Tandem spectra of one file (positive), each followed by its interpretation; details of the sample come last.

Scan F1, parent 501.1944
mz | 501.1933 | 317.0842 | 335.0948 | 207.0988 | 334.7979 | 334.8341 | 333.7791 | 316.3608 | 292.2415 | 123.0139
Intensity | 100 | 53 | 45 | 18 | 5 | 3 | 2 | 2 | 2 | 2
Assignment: Ion formula C21H34NaO12+; adduct and structure open. tR 4.4 min.
Fragment ions: 501.1933 C21H34NaO12+ precursor | 335.0948 C11H20NaO10+ | 317.0842 C11H18NaO9+ | 207.0988 C10H16NaO3+

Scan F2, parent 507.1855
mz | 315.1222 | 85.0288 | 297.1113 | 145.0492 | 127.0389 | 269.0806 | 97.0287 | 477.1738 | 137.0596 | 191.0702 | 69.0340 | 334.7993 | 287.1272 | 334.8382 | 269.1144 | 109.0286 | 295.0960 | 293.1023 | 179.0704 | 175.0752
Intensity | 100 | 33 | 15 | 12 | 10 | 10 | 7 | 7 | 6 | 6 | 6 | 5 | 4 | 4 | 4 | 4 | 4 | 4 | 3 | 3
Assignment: Ion formula C25H31O11+; adduct and structure open. Class: 2-arylbenzofuran flavonoids. tR 4.4 min.
Fragment ions: 477.1738 C24H29O10+ (loss of CH2O) | 315.1222 C18H19O5+ | 297.1113 C18H17O4+ | 287.1272 C17H19O4+ | 269.0806 C16H13O4+ | 191.0702 C11H11O3+ | 145.0492 C6H9O4+ | 137.0596 C8H9O2+ | 127.0389 C6H7O3+ | 97.0287 C5H5O2+ | 85.0288 C4H5O2+ | 69.0340 C4H5O+

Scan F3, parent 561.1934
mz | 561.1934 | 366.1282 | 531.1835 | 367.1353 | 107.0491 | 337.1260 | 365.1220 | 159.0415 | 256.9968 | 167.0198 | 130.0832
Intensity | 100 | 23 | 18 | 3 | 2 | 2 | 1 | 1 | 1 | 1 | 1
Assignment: C26H34NaO12+; most likely C26H34O12 as [M+Na]+. No structure assigned. tR 4.5 min.
Candidates for C26H34O12 [M+Na]+, with the chance of each: COc1cc(C(=O)C(CO)Oc2ccc(CCCOC3OC(CO)C(O)C(O)C3O)cc2OC)ccc1O (in silico), p=14% | none of these, p=86%
Fragment ions: 561.1934 C26H34NaO12+ precursor | 531.1835 C25H32NaO11+ (loss of CH2O) | 367.1353 C16H24NaO8+ | 366.1282 C16H23NaO8+• | 337.1260 C15H22NaO7+ | 167.0198 C4H7O7+ | 159.0415 C8H8NaO2+ | 107.0491 C7H7O+

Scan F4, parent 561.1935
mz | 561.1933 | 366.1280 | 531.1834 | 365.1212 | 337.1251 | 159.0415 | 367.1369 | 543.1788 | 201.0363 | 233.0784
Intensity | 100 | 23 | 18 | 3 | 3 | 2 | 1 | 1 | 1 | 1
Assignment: C26H34NaO12+; most likely C26H34O12 as [M+Na]+. No structure assigned. tR 4.5 min.
Candidates for C26H34O12 [M+Na]+, with the chance of each: COc1cc(C(=O)C(CO)Oc2ccc(CCCOC3OC(CO)C(O)C(O)C3O)cc2OC)ccc1O (in silico), p=14% | none of these, p=86%
Fragment ions: 561.1933 C26H34NaO12+ precursor | 531.1834 C25H32NaO11+ (loss of CH2O) | 367.1369 C16H24NaO8+ | 366.1280 C16H23NaO8+• | 365.1212 C16H22NaO8+ | 337.1251 C15H22NaO7+ | 201.0363 C6H10NaO6+ | 159.0415 C8H8NaO2+

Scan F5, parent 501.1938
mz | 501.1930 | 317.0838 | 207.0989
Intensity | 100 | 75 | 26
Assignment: C21H34NaO12+; most likely C21H34O12 as [M+Na]+. No structure assigned. tR 4.6 min.
Candidates for C21H34O12 [M+Na]+, with the chance of each: CC(C)(O)C1CC=C(C(=O)OC2OC(COC3OCC(O)C(O)C3O)C(O)C(O)C2O)CC1, p=16% | none of these, p=84%
Fragment ions: 501.1930 C21H34NaO12+ precursor | 317.0838 C11H18NaO9+ | 207.0989 C10H16NaO3+

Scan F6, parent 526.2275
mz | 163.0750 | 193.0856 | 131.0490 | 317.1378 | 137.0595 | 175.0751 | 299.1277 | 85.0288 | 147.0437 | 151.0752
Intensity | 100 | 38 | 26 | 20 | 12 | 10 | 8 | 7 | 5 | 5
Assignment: C25H36NO11+; most likely C25H32O11 as [M+NH4]+. No structure assigned. tR 4.7 min.
Candidates for C25H32O11 [M+NH4]+, with the chance of each: 4,7'-Epoxy-3'-methoxy-4',5,9,9'-lignanetetrol 9'-glucoside, COc1cc(C2Oc3c(O)cc(CCCO)cc3C2COC2OC(CO)C(O)C(O)C2O)ccc1O, p=6% | COc1cc(C2Oc3cc(CCCO)ccc3OC2COC2OC(CO)C(O)C(O)C2O)ccc1O (in silico), p=4% | none of these, p=90%
Fragment ions: 317.1378 C18H21O5+ | 299.1277 C18H19O4+ | 193.0856 C11H13O3+ | 175.0751 C11H11O2+ | 163.0750 C10H11O2+ | 151.0752 C9H11O2+ | 147.0437 C9H7O2+ | 137.0595 C8H9O2+ | 131.0490 C9H7O+ | 85.0288 C4H5O2+

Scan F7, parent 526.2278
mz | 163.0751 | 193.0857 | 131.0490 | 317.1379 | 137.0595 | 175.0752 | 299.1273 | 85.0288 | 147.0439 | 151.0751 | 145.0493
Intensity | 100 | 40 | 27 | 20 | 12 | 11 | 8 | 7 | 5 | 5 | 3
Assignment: C25H36NO11+; most likely C25H32O11 as [M+NH4]+. No structure assigned. tR 4.7 min.
Candidates for C25H32O11 [M+NH4]+, with the chance of each: 4,7'-Epoxy-3'-methoxy-4',5,9,9'-lignanetetrol 9'-glucoside, COc1cc(C2Oc3c(O)cc(CCCO)cc3C2COC2OC(CO)C(O)C(O)C2O)ccc1O, p=6% | COc1cc(C2Oc3cc(CCCO)ccc3OC2COC2OC(CO)C(O)C(O)C2O)ccc1O (in silico), p=4% | none of these, p=90%
Fragment ions: 317.1379 C18H21O5+ | 299.1273 C18H19O4+ | 193.0857 C11H13O3+ | 175.0752 C11H11O2+ | 163.0751 C10H11O2+ | 151.0751 C9H11O2+ | 147.0439 C9H7O2+ | 137.0595 C8H9O2+ | 131.0490 C9H7O+ | 85.0288 C4H5O2+

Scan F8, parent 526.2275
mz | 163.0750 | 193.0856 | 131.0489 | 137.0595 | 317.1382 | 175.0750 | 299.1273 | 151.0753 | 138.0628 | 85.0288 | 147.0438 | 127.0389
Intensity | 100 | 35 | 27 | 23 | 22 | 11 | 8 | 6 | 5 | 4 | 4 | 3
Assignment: C25H36NO11+; most likely C25H32O11 as [M+NH4]+. No structure assigned. tR 4.7 min.
Candidates for C25H32O11 [M+NH4]+, with the chance of each: 4,7'-Epoxy-3'-methoxy-4',5,9,9'-lignanetetrol 9'-glucoside, COc1cc(C2Oc3c(O)cc(CCCO)cc3C2COC2OC(CO)C(O)C(O)C2O)ccc1O, p=6% | COc1cc(C2Oc3cc(CCCO)ccc3OC2COC2OC(CO)C(O)C(O)C2O)ccc1O (in silico), p=4% | none of these, p=90%
Fragment ions: 317.1382 C18H21O5+ | 299.1273 C18H19O4+ | 193.0856 C11H13O3+ | 175.0750 C11H11O2+ | 163.0750 C10H11O2+ | 151.0753 C9H11O2+ | 137.0595 C8H9O2+ | 131.0489 C9H7O+ | 85.0288 C4H5O2+

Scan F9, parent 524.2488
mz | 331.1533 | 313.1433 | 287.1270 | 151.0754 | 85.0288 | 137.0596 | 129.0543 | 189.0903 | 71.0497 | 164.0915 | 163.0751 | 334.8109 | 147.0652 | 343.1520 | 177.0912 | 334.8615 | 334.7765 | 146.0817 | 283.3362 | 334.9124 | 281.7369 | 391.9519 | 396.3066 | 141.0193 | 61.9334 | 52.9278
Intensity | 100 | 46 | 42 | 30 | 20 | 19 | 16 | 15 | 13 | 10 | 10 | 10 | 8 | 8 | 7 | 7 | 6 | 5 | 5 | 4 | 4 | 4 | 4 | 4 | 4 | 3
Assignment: Formula C26H34O10, ion [M+NH4]+. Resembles Icariside E4 (COc1cc(C2Oc3c(OC)cc(CCCO)cc3C2CO)ccc1OC1OC(C)C(O)C(O)C1O) but not peak for peak; possibly an isomer. Compound class: 2-arylbenzofuran flavonoids. tR 4.8 min.
Fragment ions: 331.1533 C19H23O5+ | 313.1433 C19H21O4+ | 287.1270 C17H19O4+ | 177.0912 C11H13O2+ | 164.0915 C6H14NO4+ | 163.0751 C10H11O2+ | 151.0754 C9H11O2+ | 147.0652 C6H11O4+ | 137.0596 C8H9O2+ | 129.0543 C6H9O3+ | 85.0288 C4H5O2+ | 71.0497 C4H7O+

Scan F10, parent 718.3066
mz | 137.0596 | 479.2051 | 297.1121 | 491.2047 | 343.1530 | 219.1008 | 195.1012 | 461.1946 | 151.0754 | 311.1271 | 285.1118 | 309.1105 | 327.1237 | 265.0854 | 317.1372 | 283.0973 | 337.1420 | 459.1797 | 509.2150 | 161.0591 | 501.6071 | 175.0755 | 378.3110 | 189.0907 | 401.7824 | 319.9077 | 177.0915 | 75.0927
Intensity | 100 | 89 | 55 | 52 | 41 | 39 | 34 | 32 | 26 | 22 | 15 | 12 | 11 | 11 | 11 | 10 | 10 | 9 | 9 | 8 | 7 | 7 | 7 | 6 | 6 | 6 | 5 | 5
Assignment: C36H48NO14+; most likely C36H44O14 as [M+NH4]+. No structure assigned. tR 4.9 min.
Fragment ions: 509.2150 C29H33O8+ | 491.2047 C29H31O7+ | 479.2051 C28H31O7+ | 461.1946 C28H29O6+ | 343.1530 C20H23O5+ | 337.1420 C21H21O4+ | 327.1237 C19H19O5+ | 317.1372 C18H21O5+ | 311.1271 C19H19O4+ | 297.1121 C18H17O4+ | 285.1118 C17H17O4+ | 283.0973 C17H15O4+ | 265.0854 C17H13O3+ | 219.1008 C13H15O3+ | 195.1012 C11H15O3+ | 189.0907 C12H13O2+ | 177.0915 C11H13O2+ | 175.0755 C11H11O2+ | 161.0591 C10H9O2+ | 151.0754 C9H11O2+ | 137.0596 C8H9O2+

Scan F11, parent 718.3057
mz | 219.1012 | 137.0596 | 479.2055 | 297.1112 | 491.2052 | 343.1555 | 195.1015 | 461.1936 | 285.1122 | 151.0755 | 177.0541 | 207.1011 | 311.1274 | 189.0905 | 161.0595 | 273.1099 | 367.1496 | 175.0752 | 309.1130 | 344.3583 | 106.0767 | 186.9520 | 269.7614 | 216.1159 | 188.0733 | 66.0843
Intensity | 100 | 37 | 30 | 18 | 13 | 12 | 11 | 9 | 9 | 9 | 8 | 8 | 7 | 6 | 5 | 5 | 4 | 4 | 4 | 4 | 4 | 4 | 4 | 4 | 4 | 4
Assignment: C36H48NO14+; most likely C36H44O14 as [M+NH4]+. No structure assigned. Class: 2-arylbenzofuran flavonoids. tR 4.9 min.
Fragment ions: 491.2052 C29H31O7+ | 479.2055 C28H31O7+ | 367.1496 C29H19+ | 343.1555 C20H23O5+ | 311.1274 C19H19O4+ | 309.1130 C19H17O4+ | 297.1112 C18H17O4+ | 285.1122 C17H17O4+ | 219.1012 C13H15O3+ | 207.1011 C12H15O3+ | 195.1015 C11H15O3+ | 189.0905 C12H13O2+ | 177.0541 C10H9O3+ | 175.0752 C11H11O2+ | 161.0595 C10H9O2+ | 151.0755 C9H11O2+ | 137.0596 C8H9O2+

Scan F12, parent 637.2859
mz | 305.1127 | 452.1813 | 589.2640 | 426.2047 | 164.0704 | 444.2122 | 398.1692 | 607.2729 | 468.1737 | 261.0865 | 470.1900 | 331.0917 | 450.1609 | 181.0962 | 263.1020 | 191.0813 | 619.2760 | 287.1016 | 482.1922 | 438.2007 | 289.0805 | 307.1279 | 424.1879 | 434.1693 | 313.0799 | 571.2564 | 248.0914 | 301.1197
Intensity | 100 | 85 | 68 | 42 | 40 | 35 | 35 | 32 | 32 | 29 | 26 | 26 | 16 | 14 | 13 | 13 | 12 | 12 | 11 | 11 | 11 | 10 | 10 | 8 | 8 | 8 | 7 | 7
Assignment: Formula only (level 4): C32H35F3N8O3, [M+H]+. tR 5.0 min.
Fragment ions: 619.2760 C32H34F3N8O2+ (loss of H2O) | 607.2729 C31H34F3N8O2+ (loss of CH2O) | 589.2640 C31H32F3N8O+ (loss of CH4O2) | 305.1127 C21H15F2+ | 191.0813 C10H11N2O2+ | 164.0704 C9H10NO2+

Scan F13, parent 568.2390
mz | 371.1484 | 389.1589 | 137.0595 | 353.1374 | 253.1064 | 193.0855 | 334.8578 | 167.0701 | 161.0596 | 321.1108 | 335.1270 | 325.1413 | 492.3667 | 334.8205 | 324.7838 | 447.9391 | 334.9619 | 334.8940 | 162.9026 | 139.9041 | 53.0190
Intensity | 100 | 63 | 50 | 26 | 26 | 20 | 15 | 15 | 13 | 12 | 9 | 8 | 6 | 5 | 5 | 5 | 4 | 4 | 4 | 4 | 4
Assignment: C27H38NO12+; most likely C27H34O12 as [M+NH4]+. No structure assigned. Class: Lignan glycosides. tR 5.0 min.
Fragment ions: 389.1589 C21H25O7+ | 371.1484 C21H23O6+ | 253.1064 C13H17O5+ | 193.0855 C11H13O3+ | 167.0701 C9H11O3+ | 161.0596 C10H9O2+ | 137.0595 C8H9O2+

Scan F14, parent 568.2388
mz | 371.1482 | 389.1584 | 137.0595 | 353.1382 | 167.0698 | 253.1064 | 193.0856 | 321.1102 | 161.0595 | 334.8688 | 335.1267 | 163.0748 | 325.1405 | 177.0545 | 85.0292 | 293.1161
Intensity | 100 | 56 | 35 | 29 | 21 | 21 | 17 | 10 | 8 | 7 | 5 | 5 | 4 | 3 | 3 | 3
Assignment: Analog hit: Styraxlignolide f | COc1ccc(CC2C(=O)OCC2Cc2ccc(OC3OC(CO)C(O)C(O)C3O)c(OC)c2)cc1OC | [M+NH4]+ | delta +15.9949 | +O. (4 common, 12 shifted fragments) That gives C27H34O12 ([M+NH4]+). Suggests an extra oxygen (hydroxylated or oxidized form). The link is tentative. tR 5.0 min.
Fragment ions: 389.1584 C21H25O7+ | 371.1482 C21H23O6+ | 293.1161 C19H17O3+ | 253.1064 C13H17O5+ | 193.0856 C11H13O3+ | 177.0545 C10H9O3+ | 167.0698 C9H11O3+ | 163.0748 C10H11O2+ | 161.0595 C10H9O2+ | 137.0595 C8H9O2+ | 85.0292 C4H5O2+

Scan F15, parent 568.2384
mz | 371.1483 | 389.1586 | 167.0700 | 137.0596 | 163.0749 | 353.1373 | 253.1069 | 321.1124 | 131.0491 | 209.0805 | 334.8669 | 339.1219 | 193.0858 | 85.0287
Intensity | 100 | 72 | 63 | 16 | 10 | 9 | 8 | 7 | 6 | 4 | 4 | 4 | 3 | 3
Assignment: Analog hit: Styraxlignolide f | COc1ccc(CC2C(=O)OCC2Cc2ccc(OC3OC(CO)C(O)C(O)C3O)c(OC)c2)cc1OC | [M+NH4]+ | delta +15.9949 | +O. (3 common, 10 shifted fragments) Formula C27H34O12, [M+NH4]+. Treat the relationship as a lead only. tR 5.0 min.
Fragment ions: 389.1586 C21H25O7+ | 371.1483 C21H23O6+ | 253.1069 C13H17O5+ | 193.0858 C11H13O3+ | 167.0700 C9H11O3+ | 163.0749 C10H11O2+ | 137.0596 C8H9O2+ | 85.0287 C4H5O2+

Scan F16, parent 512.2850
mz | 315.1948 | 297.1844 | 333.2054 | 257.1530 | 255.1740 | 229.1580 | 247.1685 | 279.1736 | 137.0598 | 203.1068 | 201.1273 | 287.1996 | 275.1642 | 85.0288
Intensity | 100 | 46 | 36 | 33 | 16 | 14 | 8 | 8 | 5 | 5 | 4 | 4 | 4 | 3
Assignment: C26H42NO9+; most likely C26H38O9 as [M+NH4]+. No structure assigned. tR 5.0 min.
Fragment ions: 333.2054 C20H29O4+ | 315.1948 C20H27O3+ | 287.1996 C19H27O2+ | 279.1736 C20H23O+ | 275.1642 C17H23O3+ | 257.1530 C17H21O2+ | 255.1740 C18H23O+ | 247.1685 C16H23O2+ | 229.1580 C16H21O+ | 203.1068 C13H15O2+ | 201.1273 C14H17O+ | 137.0598 C8H9O2+

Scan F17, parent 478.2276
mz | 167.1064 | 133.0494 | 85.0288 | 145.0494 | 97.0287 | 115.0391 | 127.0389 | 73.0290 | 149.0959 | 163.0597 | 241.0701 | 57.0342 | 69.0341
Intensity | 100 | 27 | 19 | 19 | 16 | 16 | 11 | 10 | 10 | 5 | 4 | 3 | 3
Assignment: C21H36NO11+; most likely C21H32O11 as [M+NH4]+. No structure assigned. tR 5.1 min.
Candidates for C21H32O11 [M+NH4]+, with the chance of each: C=C(C)C1CC=C(C(=O)OC2OC(COC3OCC(O)C(O)C3O)C(O)C(O)C2O)CC1, p=5% | CC1(C)C2CC=C(C(=O)OC3OC(COC4OCC(O)C(O)C4O)C(O)C(O)C3O)C1C2, p=5% | none of these, p=90%
Fragment ions: 167.1064 C10H15O2+ | 163.0597 C6H11O5+ | 149.0959 C10H13O+ | 145.0494 C6H9O4+ | 133.0494 C5H9O4+ | 127.0389 C6H7O3+ | 115.0391 C5H7O3+ | 97.0287 C5H5O2+ | 85.0288 C4H5O2+ | 73.0290 C3H5O2+

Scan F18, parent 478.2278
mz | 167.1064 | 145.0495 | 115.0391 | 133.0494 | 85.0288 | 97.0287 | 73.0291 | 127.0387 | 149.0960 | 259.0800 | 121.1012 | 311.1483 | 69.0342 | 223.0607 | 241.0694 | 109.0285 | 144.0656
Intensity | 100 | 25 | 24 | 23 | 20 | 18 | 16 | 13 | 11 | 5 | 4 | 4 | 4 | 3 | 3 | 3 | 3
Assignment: Level 3: related to the [M+NH4]+ ion of jasminoside R, CC1=C(C(=O)OC2OC(COC3OC(CO)C(O)C(O)C3O)C(O)C(O)C2O)C(C)(C)CC=C1, with -CH2O (-30.0106 Da). (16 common, 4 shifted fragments) Ion C21H36NO11+, neutral C21H32O11. Treat the relationship as a lead only. tR 5.1 min.
Fragment ions: 311.1483 C16H23O6+ | 223.0607 C11H11O5+ | 167.1064 C10H15O2+ | 149.0960 C10H13O+ | 145.0495 C6H9O4+ | 144.0656 C6H10NO3+ | 133.0494 C5H9O4+ | 127.0387 C6H7O3+ | 121.1012 C9H13+ | 115.0391 C5H7O3+ | 109.0285 C6H5O2+ | 97.0287 C5H5O2+ | 85.0288 C4H5O2+ | 73.0291 C3H5O2+ | 69.0342 C4H5O+

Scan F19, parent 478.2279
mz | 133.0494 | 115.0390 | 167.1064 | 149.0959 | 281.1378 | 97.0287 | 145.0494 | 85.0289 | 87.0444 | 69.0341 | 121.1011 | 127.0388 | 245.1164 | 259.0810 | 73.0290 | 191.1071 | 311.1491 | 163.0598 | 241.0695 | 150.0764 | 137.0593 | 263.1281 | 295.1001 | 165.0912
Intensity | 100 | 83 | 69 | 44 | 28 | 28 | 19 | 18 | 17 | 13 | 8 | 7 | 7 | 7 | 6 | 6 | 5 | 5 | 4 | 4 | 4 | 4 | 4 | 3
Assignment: C21H36NO11+; most likely C21H32O11 as [M+NH4]+. No structure assigned. tR 5.2 min.
Candidates for C21H32O11 [M+NH4]+, with the chance of each: C=C(C)C1CC=C(C(=O)OC2OC(COC3OCC(O)C(O)C3O)C(O)C(O)C2O)CC1, p=5% | CC1(C)C2CC=C(C(=O)OC3OC(COC4OCC(O)C(O)C4O)C(O)C(O)C3O)C1C2, p=5% | none of these, p=90%
Fragment ions: 311.1491 C16H23O6+ | 281.1378 C15H21O5+ | 259.0810 C11H15O7+ | 245.1164 C15H17O3+ | 191.1071 C12H15O2+ | 167.1064 C10H15O2+ | 163.0598 C6H11O5+ | 149.0959 C10H13O+ | 145.0494 C6H9O4+ | 133.0494 C5H9O4+ | 127.0388 C6H7O3+ | 121.1011 C9H13+ | 115.0390 C5H7O3+ | 97.0287 C5H5O2+ | 87.0444 C4H7O2+ | 85.0289 C4H5O2+ | 73.0290 C3H5O2+ | 69.0341 C4H5O+

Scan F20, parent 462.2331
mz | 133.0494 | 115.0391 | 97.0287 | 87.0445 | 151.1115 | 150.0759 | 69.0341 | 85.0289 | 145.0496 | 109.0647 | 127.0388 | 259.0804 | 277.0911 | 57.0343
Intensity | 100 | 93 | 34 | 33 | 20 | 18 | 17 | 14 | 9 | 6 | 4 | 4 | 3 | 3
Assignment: C21H36NO10+; most likely C21H32O10 as [M+NH4]+. No structure assigned. tR 5.3 min.
Candidates for C21H32O10 [M+NH4]+, with the chance of each: Cc1ccc(C(C)C)c(OC2OC(COC3OCC(O)(CO)C3O)C(O)C(O)C2O)c1, p=24% | Cc1ccc(C(C)C)cc1OC1OC(COC2OCC(O)(CO)C2O)C(O)C(O)C1O (in silico), p=6% | none of these, p=70%
Fragment ions: 151.1115 C10H15O+ | 150.0759 C5H12NO4+ | 145.0496 C6H9O4+ | 133.0494 C5H9O4+ | 115.0391 C5H7O3+ | 109.0647 C7H9O+ | 97.0287 C5H5O2+ | 87.0445 C4H7O2+ | 85.0289 C4H5O2+ | 69.0341 C4H5O+

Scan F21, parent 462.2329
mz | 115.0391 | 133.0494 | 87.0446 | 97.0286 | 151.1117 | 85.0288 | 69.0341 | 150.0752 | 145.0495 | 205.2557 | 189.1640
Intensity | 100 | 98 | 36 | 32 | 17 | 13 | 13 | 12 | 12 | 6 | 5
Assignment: C21H36NO10+; most likely C21H32O10 as [M+NH4]+. No structure assigned. tR 5.3 min.
Candidates for C21H32O10 [M+NH4]+, with the chance of each: Cc1ccc(C(C)C)c(OC2OC(COC3OCC(O)(CO)C3O)C(O)C(O)C2O)c1, p=24% | Cc1ccc(C(C)C)cc1OC1OC(COC2OCC(O)(CO)C2O)C(O)C(O)C1O (in silico), p=6% | none of these, p=70%
Fragment ions: 189.1640 C14H21+ | 151.1117 C10H15O+ | 150.0752 C5H12NO4+ | 145.0495 C6H9O4+ | 133.0494 C5H9O4+ | 115.0391 C5H7O3+ | 97.0286 C5H5O2+ | 87.0446 C4H7O2+ | 85.0288 C4H5O2+ | 69.0341 C4H5O+

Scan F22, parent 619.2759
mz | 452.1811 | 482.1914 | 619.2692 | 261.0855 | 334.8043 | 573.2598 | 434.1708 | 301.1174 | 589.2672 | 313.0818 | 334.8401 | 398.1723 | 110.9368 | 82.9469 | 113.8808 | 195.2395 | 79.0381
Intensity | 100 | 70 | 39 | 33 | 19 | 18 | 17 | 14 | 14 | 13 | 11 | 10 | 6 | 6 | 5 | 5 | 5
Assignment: No confident match or formula. tR 5.3 min.

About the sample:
Sample origin: Thuja occidentalis
Acquired on: Orbitrap Fusion
Study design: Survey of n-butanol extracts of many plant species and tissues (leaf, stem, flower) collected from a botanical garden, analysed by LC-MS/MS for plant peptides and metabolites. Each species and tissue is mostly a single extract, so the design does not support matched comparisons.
Material: stem
Setting: botanical garden, adult live plants
Data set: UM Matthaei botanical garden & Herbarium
